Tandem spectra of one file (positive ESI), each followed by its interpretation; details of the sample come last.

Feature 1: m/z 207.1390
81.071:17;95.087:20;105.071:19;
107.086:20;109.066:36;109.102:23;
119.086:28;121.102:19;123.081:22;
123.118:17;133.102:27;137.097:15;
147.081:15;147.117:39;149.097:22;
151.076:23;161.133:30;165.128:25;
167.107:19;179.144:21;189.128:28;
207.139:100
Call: Ion formula C13H19O2+; adduct and structure open. Estimated probability 1.00. RT = 10.1 min.
Peak formulas, by exact mass: 81.071 C6H9+; 95.087 C7H11+; 105.071 C8H9+; 107.086 C8H11+; 109.066 C7H9O+; 109.102 C8H13+; 119.086 C9H11+; 123.118 C9H15+; 137.097 C9H13O+; 147.081 C10H11O+; 147.117 C11H15+; 149.097 C10H13O+; 151.076 C9H11O2+; 161.133 C12H17+; 165.128 C11H17O+; 167.107 C10H15O2+; 179.144 C12H19O+; 189.128 C13H17O+; 207.139 precursor

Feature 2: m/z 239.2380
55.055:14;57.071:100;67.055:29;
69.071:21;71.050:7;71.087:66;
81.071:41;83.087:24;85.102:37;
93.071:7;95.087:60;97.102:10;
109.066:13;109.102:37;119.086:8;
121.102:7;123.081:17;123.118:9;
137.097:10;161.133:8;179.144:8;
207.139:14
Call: Ion formula C16H31O+; adduct and structure open. Estimated probability 1.00. RT = 10.1 min.
Peak formulas, by exact mass: 55.055 C4H7+; 57.071 C4H9+; 67.055 C5H7+; 69.071 C5H9+; 71.050 C4H7O+; 71.087 C5H11+; 81.071 C6H9+; 83.087 C6H11+; 85.102 C6H13+; 93.071 C7H9+; 95.087 C7H11+; 97.102 C7H13+; 109.102 C8H13+; 123.118 C9H15+

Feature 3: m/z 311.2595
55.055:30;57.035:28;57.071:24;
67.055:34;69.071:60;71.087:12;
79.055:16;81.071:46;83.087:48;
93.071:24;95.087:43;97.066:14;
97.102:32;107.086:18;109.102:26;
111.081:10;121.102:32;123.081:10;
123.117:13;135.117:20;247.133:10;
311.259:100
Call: Ion formula C19H35O3+; adduct and structure open. Class: Glycerolipids. Estimated probability 1.00. RT = 10.2 min.
Peak formulas, by exact mass: 55.055 C4H7+; 57.035 C3H5O+; 57.071 C4H9+; 67.055 C5H7+; 69.071 C5H9+; 71.087 C5H11+; 79.055 C6H7+; 81.071 C6H9+; 83.087 C6H11+; 93.071 C7H9+; 95.087 C7H11+; 97.066 C6H9O+; 97.102 C7H13+; 107.086 C8H11+; 109.102 C8H13+; 111.081 C7H11O+; 123.117 C9H15+; 135.117 C10H15+; 311.259 precursor

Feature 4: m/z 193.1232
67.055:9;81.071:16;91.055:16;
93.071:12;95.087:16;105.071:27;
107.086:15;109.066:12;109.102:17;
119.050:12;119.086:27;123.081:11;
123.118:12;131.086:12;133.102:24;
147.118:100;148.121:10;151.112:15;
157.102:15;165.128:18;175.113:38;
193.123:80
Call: Ion formula C12H17O2+; adduct and structure open. Estimated probability 1.00. RT = 10.2 min.
Peak formulas, by exact mass: 67.055 C5H7+; 81.071 C6H9+; 91.055 C7H7+; 93.071 C7H9+; 95.087 C7H11+; 105.071 C8H9+; 107.086 C8H11+; 109.066 C7H9O+; 109.102 C8H13+; 119.050 C8H7O+; 119.086 C9H11+; 123.118 C9H15+; 131.086 C10H11+; 147.118 C11H15+; 151.112 C10H15O+; 157.102 C12H13+; 165.128 C11H17O+; 175.113 C12H15O+; 193.123 precursor

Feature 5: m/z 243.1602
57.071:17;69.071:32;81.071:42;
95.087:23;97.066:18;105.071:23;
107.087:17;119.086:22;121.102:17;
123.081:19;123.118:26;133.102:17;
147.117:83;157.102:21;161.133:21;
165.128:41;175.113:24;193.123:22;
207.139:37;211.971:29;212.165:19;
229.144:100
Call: Ion formula C13H23O4+; adduct and structure open. Estimated probability 1.00. RT = 10.2 min.
Peak formulas, by exact mass: 57.071 C4H9+; 69.071 C5H9+; 81.071 C6H9+; 95.087 C7H11+; 97.066 C6H9O+; 105.071 C8H9+; 107.087 C8H11+; 119.086 C9H11+; 123.118 C9H15+; 147.117 C11H15+; 157.102 C12H13+; 161.133 C12H17+; 165.128 C11H17O+; 175.113 C12H15O+; 193.123 C12H17O2+; 207.139 C13H19O2+; 229.144 C12H21O4+

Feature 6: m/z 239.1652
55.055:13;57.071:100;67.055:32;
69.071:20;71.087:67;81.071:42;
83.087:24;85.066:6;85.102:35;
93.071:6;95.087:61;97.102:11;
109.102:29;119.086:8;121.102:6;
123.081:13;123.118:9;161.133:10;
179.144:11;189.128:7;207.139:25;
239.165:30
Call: Ion formula C14H23O3+; adduct and structure open. Estimated probability 0.99. RT = 10.2 min.
Peak formulas, by exact mass: 55.055 C4H7+; 57.071 C4H9+; 67.055 C5H7+; 69.071 C5H9+; 71.087 C5H11+; 81.071 C6H9+; 83.087 C6H11+; 85.066 C5H9O+; 85.102 C6H13+; 93.071 C7H9+; 95.087 C7H11+; 97.102 C7H13+; 109.102 C8H13+; 119.086 C9H11+; 123.118 C9H15+; 161.133 C12H17+; 179.144 C12H19O+; 189.128 C13H17O+; 207.139 C13H19O2+; 239.165 precursor

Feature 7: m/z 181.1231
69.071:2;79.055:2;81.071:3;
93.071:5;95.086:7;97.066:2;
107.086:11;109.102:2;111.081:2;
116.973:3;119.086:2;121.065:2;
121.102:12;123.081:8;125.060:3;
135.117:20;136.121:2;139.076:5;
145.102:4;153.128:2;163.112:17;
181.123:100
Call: [M+H]+ of Dihydroactinidiolide (C11H16O2); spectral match. CC1(C)CCCC2(C)OC(=O)C=C12. Class: Organoheterocyclic compounds > Benzofurans. RT = 10.2 min.
Peak formulas, by exact mass: 69.071 C5H9+; 79.055 C6H7+; 81.071 C6H9+; 93.071 C7H9+; 95.086 C7H11+; 97.066 C6H9O+; 107.086 C8H11+; 109.102 C8H13+; 119.086 C9H11+; 121.065 C8H9O+; 125.060 C7H9O2+; 135.117 C10H15+; 139.076 C8H11O2+; 145.102 C11H13+; 153.128 C10H17O+; 163.112 C11H15O+; 181.123 precursor

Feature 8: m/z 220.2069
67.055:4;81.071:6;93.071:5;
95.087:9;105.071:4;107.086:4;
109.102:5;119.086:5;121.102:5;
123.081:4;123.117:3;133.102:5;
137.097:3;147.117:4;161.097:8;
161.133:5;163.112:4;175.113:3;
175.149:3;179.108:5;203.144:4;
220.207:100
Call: Ion formula C15H26N+; adduct and structure open. Estimated probability 0.98. RT = 10.2 min.
Peak formulas, by exact mass: 67.055 C5H7+; 81.071 C6H9+; 93.071 C7H9+; 95.087 C7H11+; 105.071 C8H9+; 107.086 C8H11+; 109.102 C8H13+; 119.086 C9H11+; 123.117 C9H15+; 147.117 C11H15+; 161.133 C12H17+; 175.149 C13H19+; 220.207 precursor

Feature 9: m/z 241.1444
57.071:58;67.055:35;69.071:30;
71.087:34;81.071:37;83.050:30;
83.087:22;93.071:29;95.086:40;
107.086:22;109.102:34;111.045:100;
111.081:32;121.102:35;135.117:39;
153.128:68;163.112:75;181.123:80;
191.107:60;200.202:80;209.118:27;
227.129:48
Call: Ion formula C13H21O4+; adduct and structure open. Estimated probability 0.93. RT = 10.2 min.
Peak formulas, by exact mass: 57.071 C4H9+; 67.055 C5H7+; 69.071 C5H9+; 71.087 C5H11+; 81.071 C6H9+; 83.050 C5H7O+; 83.087 C6H11+; 93.071 C7H9+; 95.086 C7H11+; 107.086 C8H11+; 109.102 C8H13+; 111.045 C6H7O2+; 111.081 C7H11O+; 135.117 C10H15+; 153.128 C10H17O+; 163.112 C11H15O+; 181.123 C11H17O2+; 191.107 C12H15O2+; 209.118 C12H17O3+; 227.129 C12H19O4+

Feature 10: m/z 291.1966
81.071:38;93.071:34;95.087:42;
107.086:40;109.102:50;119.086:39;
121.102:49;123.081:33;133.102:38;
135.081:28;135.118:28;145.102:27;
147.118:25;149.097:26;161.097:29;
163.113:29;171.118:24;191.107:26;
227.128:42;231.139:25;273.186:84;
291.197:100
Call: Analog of 1,7,7-Trimethyl-1,2,3,3a,5a,6,7,8-Octahydrocyclopenta[c]pentalene-4-Carboxylic Acid (CC1CCC2C(C(=O)O)=CC3CC(C)(C)CC132); mass difference +56.0262, +C3H4O. So [M+H]+ of C18H26O3. Treat the relationship as a lead only. RT = 10.3 min.
Peak formulas, by exact mass: 81.071 C6H9+; 93.071 C7H9+; 95.087 C7H11+; 107.086 C8H11+; 109.102 C8H13+; 119.086 C9H11+; 135.118 C10H15+; 145.102 C11H13+; 147.118 C11H15+; 149.097 C10H13O+; 161.097 C11H13O+; 163.113 C11H15O+; 171.118 C13H15+; 191.107 C12H15O2+; 231.139 C15H19O2+; 273.186 C18H25O2+; 291.197 precursor

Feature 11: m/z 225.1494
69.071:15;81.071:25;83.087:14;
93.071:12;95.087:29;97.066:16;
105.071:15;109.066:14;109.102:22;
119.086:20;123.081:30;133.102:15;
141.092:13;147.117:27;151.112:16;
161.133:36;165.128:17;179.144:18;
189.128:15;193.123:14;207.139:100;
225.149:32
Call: Likely formula C13H20O3 ([M+H]+, ion C13H21O3+). Estimated probability 0.73. RT = 10.3 min.
Peak formulas, by exact mass: 69.071 C5H9+; 81.071 C6H9+; 83.087 C6H11+; 93.071 C7H9+; 95.087 C7H11+; 97.066 C6H9O+; 105.071 C8H9+; 109.066 C7H9O+; 109.102 C8H13+; 119.086 C9H11+; 141.092 C8H13O2+; 147.117 C11H15+; 151.112 C10H15O+; 161.133 C12H17+; 165.128 C11H17O+; 179.144 C12H19O+; 189.128 C13H17O+; 193.123 C12H17O2+; 207.139 C13H19O2+; 225.149 precursor

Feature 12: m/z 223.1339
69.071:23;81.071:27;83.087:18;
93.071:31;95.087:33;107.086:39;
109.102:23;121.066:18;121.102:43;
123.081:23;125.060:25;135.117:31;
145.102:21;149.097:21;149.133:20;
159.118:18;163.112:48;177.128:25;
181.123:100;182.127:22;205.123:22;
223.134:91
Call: Ion formula C13H19O3+; adduct and structure open. Estimated probability 1.00. RT = 10.3 min.
Peak formulas, by exact mass: 69.071 C5H9+; 81.071 C6H9+; 83.087 C6H11+; 93.071 C7H9+; 95.087 C7H11+; 107.086 C8H11+; 109.102 C8H13+; 121.066 C8H9O+; 125.060 C7H9O2+; 135.117 C10H15+; 145.102 C11H13+; 149.097 C10H13O+; 149.133 C11H17+; 159.118 C12H15+; 163.112 C11H15O+; 177.128 C12H17O+; 181.123 C11H17O2+; 205.123 C13H17O2+; 223.134 precursor

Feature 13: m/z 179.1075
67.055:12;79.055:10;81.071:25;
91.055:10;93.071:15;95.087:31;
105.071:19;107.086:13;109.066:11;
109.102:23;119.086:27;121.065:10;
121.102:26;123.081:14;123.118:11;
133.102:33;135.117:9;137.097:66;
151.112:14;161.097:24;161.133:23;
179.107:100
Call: Ion formula C11H15O2+; adduct and structure open. Class: Organooxygen compounds. Estimated probability 1.00. RT = 10.3 min.
Peak formulas, by exact mass: 67.055 C5H7+; 79.055 C6H7+; 81.071 C6H9+; 91.055 C7H7+; 93.071 C7H9+; 95.087 C7H11+; 105.071 C8H9+; 107.086 C8H11+; 109.066 C7H9O+; 109.102 C8H13+; 119.086 C9H11+; 121.065 C8H9O+; 123.118 C9H15+; 135.117 C10H15+; 137.097 C9H13O+; 151.112 C10H15O+; 161.097 C11H13O+; 179.107 precursor

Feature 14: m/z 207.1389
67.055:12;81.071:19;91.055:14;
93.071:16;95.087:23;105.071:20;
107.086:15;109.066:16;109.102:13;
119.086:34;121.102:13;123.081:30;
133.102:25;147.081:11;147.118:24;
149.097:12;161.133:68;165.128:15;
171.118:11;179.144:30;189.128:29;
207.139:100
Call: Ion formula C13H19O2+; adduct and structure open. Estimated probability 1.00. Co-elutes with scan 11, which gives this ion as a fragment: possibly formed in the source. RT = 10.3 min.
Peak formulas, by exact mass: 67.055 C5H7+; 81.071 C6H9+; 91.055 C7H7+; 93.071 C7H9+; 95.087 C7H11+; 105.071 C8H9+; 107.086 C8H11+; 109.066 C7H9O+; 109.102 C8H13+; 119.086 C9H11+; 147.081 C10H11O+; 147.118 C11H15+; 149.097 C10H13O+; 161.133 C12H17+; 165.128 C11H17O+; 171.118 C13H15+; 179.144 C12H19O+; 189.128 C13H17O+; 207.139 precursor

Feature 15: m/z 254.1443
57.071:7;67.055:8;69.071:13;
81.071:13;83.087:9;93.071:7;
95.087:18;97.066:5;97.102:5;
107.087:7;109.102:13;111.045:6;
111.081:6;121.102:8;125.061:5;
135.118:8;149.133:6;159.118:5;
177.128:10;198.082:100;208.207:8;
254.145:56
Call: Irgarol, CSc1nc(NC2CC2)nc(NC(C)(C)C)n1; C11H19N5S, [M+H]+. No standard was run. Class: Triazines. Estimated probability 1.00. RT = 10.3 min.
Peak formulas, by exact mass: 57.071 C4H9+ (piece *C(C)(C)C); 67.055 C5H7+; 69.071 C5H9+; 81.071 C6H9+; 83.087 C6H11+; 93.071 C7H9+; 95.087 C7H11+; 97.102 C7H13+; 107.087 C8H11+; 109.102 C8H13+; 198.082 C7H12N5S+ (piece *Nc1nc(NC2CC2)nc(SC)n1); 254.145 precursor
Ranked candidates for C11H19N5S [M+H]+: Irgarol, CSc1nc(NC2CC2)nc(NC(C)(C)C)n1: 100%; something else: 0%

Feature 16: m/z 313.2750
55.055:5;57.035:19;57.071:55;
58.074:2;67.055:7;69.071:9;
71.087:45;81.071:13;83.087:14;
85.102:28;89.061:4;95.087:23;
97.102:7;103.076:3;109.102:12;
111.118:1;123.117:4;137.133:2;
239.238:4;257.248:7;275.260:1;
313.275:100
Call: Ion formula C19H37O3+; adduct and structure open. Class: Glycerolipids. Estimated probability 1.00. RT = 10.3 min.
Peak formulas, by exact mass: 55.055 C4H7+; 57.035 C3H5O+; 57.071 C4H9+; 67.055 C5H7+; 69.071 C5H9+; 71.087 C5H11+; 81.071 C6H9+; 83.087 C6H11+; 85.102 C6H13+; 95.087 C7H11+; 97.102 C7H13+; 103.076 C5H11O2+; 109.102 C8H13+; 123.117 C9H15+; 137.133 C10H17+; 239.238 C16H31O+; 257.248 C16H33O2+; 313.275 precursor

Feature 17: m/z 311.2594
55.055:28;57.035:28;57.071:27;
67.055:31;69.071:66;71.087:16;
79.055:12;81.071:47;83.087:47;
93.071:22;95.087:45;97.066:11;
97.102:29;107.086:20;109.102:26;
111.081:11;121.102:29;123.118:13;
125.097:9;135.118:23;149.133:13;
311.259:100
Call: Ion formula C19H35O3+; adduct and structure open. Class: Glycerolipids. Estimated probability 1.00. RT = 10.3 min.
Peak formulas, by exact mass: 55.055 C4H7+; 57.035 C3H5O+; 57.071 C4H9+; 67.055 C5H7+; 69.071 C5H9+; 71.087 C5H11+; 79.055 C6H7+; 81.071 C6H9+; 83.087 C6H11+; 93.071 C7H9+; 95.087 C7H11+; 97.066 C6H9O+; 97.102 C7H13+; 107.086 C8H11+; 109.102 C8H13+; 111.081 C7H11O+; 123.118 C9H15+; 125.097 C8H13O+; 135.118 C10H15+; 149.133 C11H17+; 311.259 precursor

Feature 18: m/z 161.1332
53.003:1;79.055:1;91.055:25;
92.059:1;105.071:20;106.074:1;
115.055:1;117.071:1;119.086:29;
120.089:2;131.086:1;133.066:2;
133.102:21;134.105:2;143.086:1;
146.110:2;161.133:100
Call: Ion formula C12H17+; adduct and structure open. Estimated probability 1.00. RT = 10.4 min.
Peak formulas, by exact mass: 91.055 C7H7+; 105.071 C8H9+; 119.086 C9H11+; 161.133 precursor

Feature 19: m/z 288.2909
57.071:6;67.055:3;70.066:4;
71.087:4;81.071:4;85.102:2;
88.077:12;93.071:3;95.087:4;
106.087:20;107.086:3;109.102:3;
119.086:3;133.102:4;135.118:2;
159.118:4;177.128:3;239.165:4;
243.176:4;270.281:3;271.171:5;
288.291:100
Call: Ion formula C17H38NO2+; adduct and structure open. Estimated probability 1.00. RT = 10.4 min.
Peak formulas, by exact mass: 57.071 C4H9+; 67.055 C5H7+; 71.087 C5H11+; 81.071 C6H9+; 85.102 C6H13+; 93.071 C7H9+; 95.087 C7H11+; 107.086 C8H11+; 109.102 C8H13+; 135.118 C10H15+; 270.281 C17H36NO+; 288.291 precursor

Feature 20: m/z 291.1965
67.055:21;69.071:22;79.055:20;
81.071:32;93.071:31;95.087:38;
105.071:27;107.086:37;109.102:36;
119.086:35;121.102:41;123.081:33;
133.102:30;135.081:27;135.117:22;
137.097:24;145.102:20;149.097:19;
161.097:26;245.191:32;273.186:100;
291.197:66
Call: Ion formula C18H27O3+; adduct and structure open. Estimated probability 1.00. RT = 10.4 min.
Peak formulas, by exact mass: 67.055 C5H7+; 69.071 C5H9+; 79.055 C6H7+; 81.071 C6H9+; 93.071 C7H9+; 95.087 C7H11+; 105.071 C8H9+; 107.086 C8H11+; 109.102 C8H13+; 119.086 C9H11+; 135.117 C10H15+; 137.097 C9H13O+; 145.102 C11H13+; 149.097 C10H13O+; 161.097 C11H13O+; 245.191 C17H25O+; 273.186 C18H25O2+; 291.197 precursor

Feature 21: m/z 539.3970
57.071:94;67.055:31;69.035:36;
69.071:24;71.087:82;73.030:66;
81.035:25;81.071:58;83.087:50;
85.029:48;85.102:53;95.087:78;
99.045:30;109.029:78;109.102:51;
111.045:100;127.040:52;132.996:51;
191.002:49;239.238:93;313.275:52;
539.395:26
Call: Ion formula C31H55O7+; adduct and structure open. This ion alone may not settle the call. Estimated probability 0.93. RT = 10.4 min.
Peak formulas, by exact mass: 57.071 C4H9+; 67.055 C5H7+; 69.035 C4H5O+; 69.071 C5H9+; 71.087 C5H11+; 73.030 C3H5O2+; 81.035 C5H5O+; 81.071 C6H9+; 83.087 C6H11+; 85.029 C4H5O2+; 85.102 C6H13+; 95.087 C7H11+; 99.045 C5H7O2+; 109.029 C6H5O2+; 109.102 C8H13+; 111.045 C6H7O2+; 127.040 C6H7O3+; 239.238 C16H31O+; 313.275 C19H37O3+; 539.395 precursor

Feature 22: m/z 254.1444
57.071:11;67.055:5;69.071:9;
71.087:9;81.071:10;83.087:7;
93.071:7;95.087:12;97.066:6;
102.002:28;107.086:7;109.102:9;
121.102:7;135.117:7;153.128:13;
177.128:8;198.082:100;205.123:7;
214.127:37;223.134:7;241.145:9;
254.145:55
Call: [M+H]+ of C11H19N5S: Irgarol, CSc1nc(NC2CC2)nc(NC(C)(C)C)n1, or an isomer much like it. Estimated probability 0.90. RT = 10.5 min.
Peak formulas, by exact mass: 57.071 C4H9+; 67.055 C5H7+; 69.071 C5H9+; 71.087 C5H11+; 81.071 C6H9+; 83.087 C6H11+; 93.071 C7H9+; 95.087 C7H11+; 107.086 C8H11+; 109.102 C8H13+; 198.082 C7H12N5S+; 254.145 precursor
Ranked candidates for C11H19N5S [M+H]+: Irgarol, CSc1nc(NC2CC2)nc(NC(C)(C)C)n1: 22%; something else: 78%

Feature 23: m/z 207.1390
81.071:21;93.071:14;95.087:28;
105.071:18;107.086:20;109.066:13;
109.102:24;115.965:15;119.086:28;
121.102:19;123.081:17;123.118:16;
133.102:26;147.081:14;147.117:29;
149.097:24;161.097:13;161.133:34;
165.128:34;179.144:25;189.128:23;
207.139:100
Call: Ion formula C13H19O2+; adduct and structure open. Estimated probability 1.00. RT = 10.5 min.
Peak formulas, by exact mass: 81.071 C6H9+; 93.071 C7H9+; 95.087 C7H11+; 105.071 C8H9+; 107.086 C8H11+; 109.066 C7H9O+; 109.102 C8H13+; 119.086 C9H11+; 123.118 C9H15+; 147.081 C10H11O+; 147.117 C11H15+; 149.097 C10H13O+; 161.097 C11H13O+; 161.133 C12H17+; 165.128 C11H17O+; 179.144 C12H19O+; 189.128 C13H17O+; 207.139 precursor

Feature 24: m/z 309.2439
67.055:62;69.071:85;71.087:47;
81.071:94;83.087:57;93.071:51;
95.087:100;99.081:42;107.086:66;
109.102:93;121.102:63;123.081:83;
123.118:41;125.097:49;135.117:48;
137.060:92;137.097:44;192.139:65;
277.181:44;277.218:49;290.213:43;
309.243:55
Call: Level 3: related to the [M+H]+ ion of Chaulmoogric Acid, O=C(O)CCCCCCCCCCCCC1C=CCC1, with +CO (+27.9949 Da). Formula C19H32O3, [M+H]+. The formula is firmer than the structure. RT = 10.5 min.
Peak formulas, by exact mass: 67.055 C5H7+; 69.071 C5H9+; 71.087 C5H11+; 81.071 C6H9+; 83.087 C6H11+; 93.071 C7H9+; 95.087 C7H11+; 99.081 C6H11O+; 107.086 C8H11+; 109.102 C8H13+; 123.118 C9H15+; 125.097 C8H13O+; 135.117 C10H15+; 137.060 C8H9O2+; 137.097 C9H13O+; 309.243 precursor

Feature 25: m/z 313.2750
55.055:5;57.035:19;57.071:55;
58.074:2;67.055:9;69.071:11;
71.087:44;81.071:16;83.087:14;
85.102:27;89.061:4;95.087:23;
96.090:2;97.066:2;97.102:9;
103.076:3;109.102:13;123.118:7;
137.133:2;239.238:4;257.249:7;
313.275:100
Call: Ion formula C19H37O3+; adduct and structure open. Class: Glycerolipids. Estimated probability 1.00. RT = 10.5 min.
Peak formulas, by exact mass: 55.055 C4H7+; 57.035 C3H5O+; 57.071 C4H9+; 67.055 C5H7+; 69.071 C5H9+; 71.087 C5H11+; 81.071 C6H9+; 83.087 C6H11+; 85.102 C6H13+; 95.087 C7H11+; 97.102 C7H13+; 103.076 C5H11O2+; 109.102 C8H13+; 123.118 C9H15+; 239.238 C16H31O+; 257.249 C16H33O2+; 313.275 precursor

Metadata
Listed for the study as a whole: Synechococcus, environmental samples
Mass spectrometer: Q Exactive
Method: Pos mode, MS2
Data set: Dissolved organic matter and algal extract Interlab Study 2021
